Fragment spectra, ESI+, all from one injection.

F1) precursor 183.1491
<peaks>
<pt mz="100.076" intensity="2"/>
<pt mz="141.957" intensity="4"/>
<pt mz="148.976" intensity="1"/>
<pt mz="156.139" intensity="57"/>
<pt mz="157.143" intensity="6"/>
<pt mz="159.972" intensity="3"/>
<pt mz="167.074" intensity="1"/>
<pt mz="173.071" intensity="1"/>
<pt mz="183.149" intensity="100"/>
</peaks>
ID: Likely formula C10H18N2O ([M+H]+, ion C10H19N2O+). (p = 0.98). It comes off at 3.2 min.
Peaks: m/z 156.139 C9H18NO+ loss of HCN; m/z 183.149 C10H19N2O+ precursor

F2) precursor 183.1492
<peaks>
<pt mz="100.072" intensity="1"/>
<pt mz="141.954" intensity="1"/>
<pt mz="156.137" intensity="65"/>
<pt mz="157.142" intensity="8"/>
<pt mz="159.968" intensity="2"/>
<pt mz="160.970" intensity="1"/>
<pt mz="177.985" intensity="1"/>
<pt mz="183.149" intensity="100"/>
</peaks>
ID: Likely formula C10H18N2O ([M+H]+, ion C10H19N2O+). (p = 0.96). It comes off at 3.3 min.
Peaks: m/z 156.137 C9H18NO+ loss of HCN; m/z 183.149 C10H19N2O+ precursor

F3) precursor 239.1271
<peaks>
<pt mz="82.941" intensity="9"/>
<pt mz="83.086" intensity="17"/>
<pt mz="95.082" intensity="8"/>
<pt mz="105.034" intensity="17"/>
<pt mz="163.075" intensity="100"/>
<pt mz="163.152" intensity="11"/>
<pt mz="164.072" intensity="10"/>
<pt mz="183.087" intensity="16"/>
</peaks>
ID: Likely formula C13H18O4 ([M+H]+, ion C13H19O4+). (p = 0.91). It comes off at 4.0 min.
Candidates for C13H18O4 [M+H]+, with the chance of each: 1-(2-hydroxypropoxy)propan-2-yl benzoate, CC(O)COCC(C)OC(=O)c1ccccc1: 0.19; 1-(1-hydroxypropan-2-yloxy)propan-2-yl benzoate, CC(CO)OCC(C)OC(=O)c1ccccc1: 0.09; 2-(2-hydroxypropoxy)propyl benzoate, CC(O)COC(C)COC(=O)c1ccccc1: 0.08; 3-(3-hydroxypropoxy)propyl benzoate, O=C(OCCCOCCCO)c1ccccc1: 0.06; 2-(1-hydroxypropan-2-yloxy)propyl benzoate, CC(CO)OC(C)COC(=O)c1ccccc1: 0.04; none of these: 0.54
Peaks: m/z 83.086 C6H11+ loss of C7H8O4; m/z 105.034 C7H5O+ loss of C6H14O3; m/z 163.075 C10H11O2+ loss of C3H8O2

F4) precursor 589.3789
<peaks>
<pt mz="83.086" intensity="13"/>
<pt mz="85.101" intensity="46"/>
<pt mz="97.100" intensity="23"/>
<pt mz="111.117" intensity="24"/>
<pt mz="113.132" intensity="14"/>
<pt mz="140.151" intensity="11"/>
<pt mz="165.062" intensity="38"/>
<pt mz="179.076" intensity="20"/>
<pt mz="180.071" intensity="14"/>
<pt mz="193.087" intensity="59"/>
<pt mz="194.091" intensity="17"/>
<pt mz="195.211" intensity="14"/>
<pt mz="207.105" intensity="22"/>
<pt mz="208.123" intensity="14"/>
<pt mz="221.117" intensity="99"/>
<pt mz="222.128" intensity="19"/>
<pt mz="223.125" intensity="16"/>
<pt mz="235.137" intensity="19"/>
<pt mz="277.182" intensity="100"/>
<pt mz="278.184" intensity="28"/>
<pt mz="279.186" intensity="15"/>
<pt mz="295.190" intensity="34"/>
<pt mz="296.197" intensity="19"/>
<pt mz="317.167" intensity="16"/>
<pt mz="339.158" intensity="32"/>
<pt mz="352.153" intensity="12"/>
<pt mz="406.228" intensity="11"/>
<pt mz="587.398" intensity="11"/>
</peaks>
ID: Composition C28H61O8S2+; not identified further. (p = 0.96). It comes off at 4.8 min.
Peaks: m/z 83.086 C6H11+; m/z 85.101 C6H13+; m/z 97.100 C7H13+; m/z 111.117 C8H15+; m/z 113.132 C8H17+; m/z 195.211 C14H27+; m/z 207.105 C9H19O3S+; m/z 221.117 C13H17O3+; m/z 235.137 C11H23O3S+; m/z 277.182 C14H29O3S+; m/z 295.190 C17H27O4+

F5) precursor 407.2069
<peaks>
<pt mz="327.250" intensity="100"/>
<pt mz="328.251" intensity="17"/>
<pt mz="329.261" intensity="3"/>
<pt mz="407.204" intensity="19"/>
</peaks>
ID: Likely formula C17H36O7S ([M+Na]+, ion C17H36NaO7S+). Likely class: Organic sulfuric acids and derivatives. (p = 0.94). It comes off at 5.6 min.
Candidates for C17H36O7S [M+Na]+, with the chance of each: 2-[2-(2-undecoxyethoxy)ethoxy]ethyl hydrogen sulfate, CCCCCCCCCCCOCCOCCOCCOS(=O)(=O)O: 0.46; none of these: 0.54
Peaks: m/z 327.250 C17H36NaO4+ loss of SO3; m/z 407.204 C17H36NaO7S+ precursor

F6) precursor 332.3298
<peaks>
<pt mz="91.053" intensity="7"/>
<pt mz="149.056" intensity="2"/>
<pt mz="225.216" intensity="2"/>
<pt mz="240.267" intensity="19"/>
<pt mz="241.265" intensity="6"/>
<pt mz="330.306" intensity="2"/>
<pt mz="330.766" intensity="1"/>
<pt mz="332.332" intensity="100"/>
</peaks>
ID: Benzyl-dimethyl-tetradecylammonium, CCCCCCCCCCCCCC[N+](C)(C)Cc1ccccc1 or a close isomer (C23H42N, [M]+). (p = 0.92). It comes off at 6.5 min.
Candidates for C23H42N [M]+, with the chance of each: Benzyl-dimethyl-tetradecylammonium, CCCCCCCCCCCCCC[N+](C)(C)Cc1ccccc1: 0.92; none of these: 0.08
Peaks: m/z 91.053 C7H7+; m/z 240.267 C16H34N+ loss of C7H8; m/z 332.332 C23H42N+ precursor

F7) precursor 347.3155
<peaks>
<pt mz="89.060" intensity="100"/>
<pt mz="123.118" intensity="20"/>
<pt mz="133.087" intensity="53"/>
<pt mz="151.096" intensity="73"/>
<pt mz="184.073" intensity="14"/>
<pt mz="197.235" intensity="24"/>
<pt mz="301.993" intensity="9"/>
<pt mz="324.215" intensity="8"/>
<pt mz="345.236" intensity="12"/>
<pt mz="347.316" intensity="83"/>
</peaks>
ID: Composition C20H43O4+; not identified further. May be an in-source fragment. (p = 0.99). It comes off at 6.8 min.
Peaks: m/z 151.096 C6H15O4+ loss of C14H28; m/z 347.316 C20H43O4+ precursor

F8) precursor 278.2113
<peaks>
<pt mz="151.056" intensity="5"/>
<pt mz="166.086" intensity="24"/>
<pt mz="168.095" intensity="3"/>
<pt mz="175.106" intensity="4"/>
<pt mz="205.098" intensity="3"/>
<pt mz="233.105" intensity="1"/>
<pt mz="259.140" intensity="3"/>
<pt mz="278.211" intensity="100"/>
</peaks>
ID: Likely formula C17H27NO2 ([M+H]+, ion C17H28NO2+). (p = 0.95). It comes off at 7.2 min.
Candidates for C17H27NO2 [M+H]+, with the chance of each: 2-Ethylhexyl 4-(dimethylamino)benzoate, CCCCC(CC)COC(=O)c1ccc(N(C)C)cc1: 0.47; octyl 4-(dimethylamino)benzoate, CCCCCCCCOC(=O)c1ccc(N(C)C)cc1: 0.03; none of these: 0.50
Peaks: m/z 166.086 C9H12NO2+ loss of C8H16; m/z 278.211 C17H28NO2+ precursor

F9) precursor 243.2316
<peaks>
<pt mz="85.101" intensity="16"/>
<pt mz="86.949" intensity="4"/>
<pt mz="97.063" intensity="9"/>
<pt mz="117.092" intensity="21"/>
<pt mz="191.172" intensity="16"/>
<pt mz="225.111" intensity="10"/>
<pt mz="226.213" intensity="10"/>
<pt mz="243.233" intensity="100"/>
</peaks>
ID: Likely formula C15H30O2 ([M+H]+, ion C15H31O2+). Likely class: Fatty Acyls. (p = 0.95). It comes off at 7.4 min.
Candidates for C15H30O2 [M+H]+, with the chance of each: Methyl tetradecanoate, CCCCCCCCCCCCCC(=O)OC: 0.41; 7-methyloctyl hexanoate, CCCCCC(=O)OCCCCCCC(C)C: 0.17; nonyl hexanoate, CCCCCCCCCOC(=O)CCCCC: 0.07; Tridecyl acetate, CCCCCCCCCCCCCOC(C)=O: 0.05; none of these: 0.30
Peaks: m/z 85.101 C6H13+ loss of C9H18O2; m/z 97.063 C6H9O+ loss of C9H22O; m/z 117.092 C6H13O2+ loss of C9H18; m/z 243.233 C15H31O2+ precursor

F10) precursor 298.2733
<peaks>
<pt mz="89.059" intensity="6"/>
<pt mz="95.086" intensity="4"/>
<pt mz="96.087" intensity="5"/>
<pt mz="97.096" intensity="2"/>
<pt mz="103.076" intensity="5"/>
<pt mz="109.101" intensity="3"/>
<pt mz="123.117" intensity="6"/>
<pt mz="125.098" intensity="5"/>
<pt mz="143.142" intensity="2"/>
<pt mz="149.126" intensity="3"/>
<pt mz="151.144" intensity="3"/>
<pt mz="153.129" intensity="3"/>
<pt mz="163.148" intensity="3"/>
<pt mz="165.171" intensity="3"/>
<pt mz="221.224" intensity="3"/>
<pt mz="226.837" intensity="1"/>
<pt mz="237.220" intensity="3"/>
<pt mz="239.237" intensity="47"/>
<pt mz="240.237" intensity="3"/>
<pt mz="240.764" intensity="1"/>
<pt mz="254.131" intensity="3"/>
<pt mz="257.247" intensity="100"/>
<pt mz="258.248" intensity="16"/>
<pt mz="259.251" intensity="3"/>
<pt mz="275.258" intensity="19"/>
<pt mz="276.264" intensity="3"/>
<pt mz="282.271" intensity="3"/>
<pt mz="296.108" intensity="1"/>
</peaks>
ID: Composition C18H36NO2+; not identified further. (p = 0.95). It comes off at 7.7 min.
Peaks: m/z 103.076 C5H11O2+ loss of C13H25N; m/z 123.117 C9H15+ loss of C9H21NO2; m/z 239.237 C16H31O+ loss of C2H5NO; m/z 257.247 C16H33O2+ loss of C2H3N

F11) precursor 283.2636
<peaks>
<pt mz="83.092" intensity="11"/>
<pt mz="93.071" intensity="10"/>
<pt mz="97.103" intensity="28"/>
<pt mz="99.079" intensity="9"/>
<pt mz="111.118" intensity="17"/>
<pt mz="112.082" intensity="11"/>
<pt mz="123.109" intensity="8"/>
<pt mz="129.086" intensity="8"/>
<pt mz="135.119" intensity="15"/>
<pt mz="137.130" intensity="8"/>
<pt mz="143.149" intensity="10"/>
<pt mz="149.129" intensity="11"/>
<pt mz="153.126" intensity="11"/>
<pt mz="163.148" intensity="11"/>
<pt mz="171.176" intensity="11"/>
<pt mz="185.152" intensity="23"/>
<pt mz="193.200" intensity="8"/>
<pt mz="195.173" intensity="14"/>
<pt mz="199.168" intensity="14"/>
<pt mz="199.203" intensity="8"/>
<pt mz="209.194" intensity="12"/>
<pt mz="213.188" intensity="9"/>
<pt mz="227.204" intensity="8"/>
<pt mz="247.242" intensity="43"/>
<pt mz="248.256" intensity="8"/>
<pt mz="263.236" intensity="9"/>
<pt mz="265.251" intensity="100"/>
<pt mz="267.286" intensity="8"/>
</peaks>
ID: Composition C18H35O2+; not identified further. (p = 0.99). It comes off at 7.8 min.
Peaks: m/z 93.071 C7H9+ loss of C11H26O2; m/z 111.118 C8H15+ loss of C10H20O2; m/z 153.126 C10H17O+ loss of C8H18O; m/z 195.173 C13H23O+ loss of C5H12O; m/z 199.168 C12H23O2+ loss of C6H12; m/z 247.242 C18H31+ loss of 2 H2O; m/z 265.251 C18H33O+ loss of H2O

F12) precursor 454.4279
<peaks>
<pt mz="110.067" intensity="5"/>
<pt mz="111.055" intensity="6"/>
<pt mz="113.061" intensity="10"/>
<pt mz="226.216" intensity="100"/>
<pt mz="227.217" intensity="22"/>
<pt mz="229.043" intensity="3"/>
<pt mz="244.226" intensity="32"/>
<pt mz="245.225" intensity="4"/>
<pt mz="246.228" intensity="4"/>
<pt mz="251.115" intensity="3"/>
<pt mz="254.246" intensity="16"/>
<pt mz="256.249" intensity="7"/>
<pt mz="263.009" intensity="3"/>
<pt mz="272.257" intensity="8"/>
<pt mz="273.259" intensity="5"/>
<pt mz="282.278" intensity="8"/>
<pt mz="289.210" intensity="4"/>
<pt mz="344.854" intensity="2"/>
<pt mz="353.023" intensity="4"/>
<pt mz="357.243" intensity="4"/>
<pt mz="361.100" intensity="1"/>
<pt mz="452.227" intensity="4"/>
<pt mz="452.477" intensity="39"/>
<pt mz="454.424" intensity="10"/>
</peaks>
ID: Likely formula C28H55NO3 ([M+H]+, ion C28H56NO3+). Likely class: Fatty Acyls. (p = 0.96). It comes off at 9.2 min.
Candidates for C28H55NO3 [M+H]+, with the chance of each: CCCCCCCCCCCCCC(=O)OCCNC(=O)CCCCCCCCCCC (in silico): 0.16; N-dodecanoyl-N-(2-hydroxyethyl)tetradecanamide, CCCCCCCCCCCCCC(=O)N(CCO)C(=O)CCCCCCCCCCC: 0.04; none of these: 0.80
Peaks: m/z 113.061 C6H9O2+; m/z 226.216 C14H28NO+; m/z 244.226 C14H30NO2+; m/z 254.246 C16H32NO+; m/z 272.257 C16H34NO2+ loss of C12H22O; m/z 282.278 C18H36NO+ loss of C10H20O2; m/z 454.424 C28H56NO3+ precursor

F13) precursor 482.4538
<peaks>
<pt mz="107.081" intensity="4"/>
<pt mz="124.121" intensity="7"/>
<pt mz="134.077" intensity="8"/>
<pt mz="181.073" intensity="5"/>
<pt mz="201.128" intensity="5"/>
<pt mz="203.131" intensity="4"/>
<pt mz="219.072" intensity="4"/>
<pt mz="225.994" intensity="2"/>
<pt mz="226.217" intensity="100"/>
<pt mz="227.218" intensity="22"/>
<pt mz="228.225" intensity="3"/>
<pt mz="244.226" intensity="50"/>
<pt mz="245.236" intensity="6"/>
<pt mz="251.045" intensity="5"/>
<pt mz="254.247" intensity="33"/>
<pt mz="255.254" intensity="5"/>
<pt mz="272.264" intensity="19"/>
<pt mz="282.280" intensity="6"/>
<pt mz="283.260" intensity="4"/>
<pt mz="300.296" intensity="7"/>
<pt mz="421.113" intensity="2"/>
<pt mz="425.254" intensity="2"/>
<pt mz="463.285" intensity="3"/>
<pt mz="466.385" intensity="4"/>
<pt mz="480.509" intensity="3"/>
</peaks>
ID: Likely formula C30H59NO3 ([M+H]+, ion C30H60NO3+). Likely class: Fatty Acyls. (p = 0.97). It comes off at 9.7 min.
Candidates for C30H59NO3 [M+H]+, with the chance of each: CCCCCCCCCCCCCCCC(=O)OCCNC(=O)CCCCCCCCCCC (in silico): 0.16; none of these: 0.84
Peaks: m/z 226.217 C14H28NO+; m/z 244.226 C14H30NO2+; m/z 254.247 C16H32NO+; m/z 282.280 C18H36NO+

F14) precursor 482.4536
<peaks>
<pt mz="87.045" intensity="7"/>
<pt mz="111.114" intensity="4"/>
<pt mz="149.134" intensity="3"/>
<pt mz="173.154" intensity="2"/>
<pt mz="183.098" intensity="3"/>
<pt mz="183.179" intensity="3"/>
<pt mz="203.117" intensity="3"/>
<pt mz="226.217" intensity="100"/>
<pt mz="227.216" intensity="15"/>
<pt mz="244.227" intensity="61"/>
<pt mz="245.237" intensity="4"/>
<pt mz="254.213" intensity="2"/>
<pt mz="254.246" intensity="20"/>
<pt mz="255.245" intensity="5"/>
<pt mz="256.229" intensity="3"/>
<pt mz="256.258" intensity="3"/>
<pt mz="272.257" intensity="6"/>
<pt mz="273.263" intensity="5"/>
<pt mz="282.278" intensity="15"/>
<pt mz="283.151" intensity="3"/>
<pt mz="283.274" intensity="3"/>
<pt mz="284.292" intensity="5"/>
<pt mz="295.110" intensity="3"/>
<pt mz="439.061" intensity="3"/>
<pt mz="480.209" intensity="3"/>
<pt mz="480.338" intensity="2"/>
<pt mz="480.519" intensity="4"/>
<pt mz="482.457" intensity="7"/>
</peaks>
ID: Likely formula C30H59NO3 ([M+H]+, ion C30H60NO3+). Likely class: Fatty Acyls. (p = 0.96). It comes off at 9.7 min.
Candidates for C30H59NO3 [M+H]+, with the chance of each: CCCCCCCCCCCCCCCC(=O)OCCNC(=O)CCCCCCCCCCC (in silico): 0.16; none of these: 0.84
Peaks: m/z 226.217 C14H28NO+; m/z 244.227 C14H30NO2+; m/z 254.246 C16H32NO+; m/z 272.257 C16H34NO2+; m/z 282.278 C18H36NO+; m/z 284.292 C18H38NO+ loss of C12H22O2; m/z 482.457 C30H60NO3+ precursor

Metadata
Organism: Homo sapiens
Mass spectrometer: maXis
Preparation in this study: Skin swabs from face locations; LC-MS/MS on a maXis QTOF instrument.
This injection: material: facial skin swab; treatment: Colgate facial cleanser; time: day 14, 0 hours after use
Project: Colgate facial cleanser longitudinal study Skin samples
Tags: Facial cleanser, skin, temporal
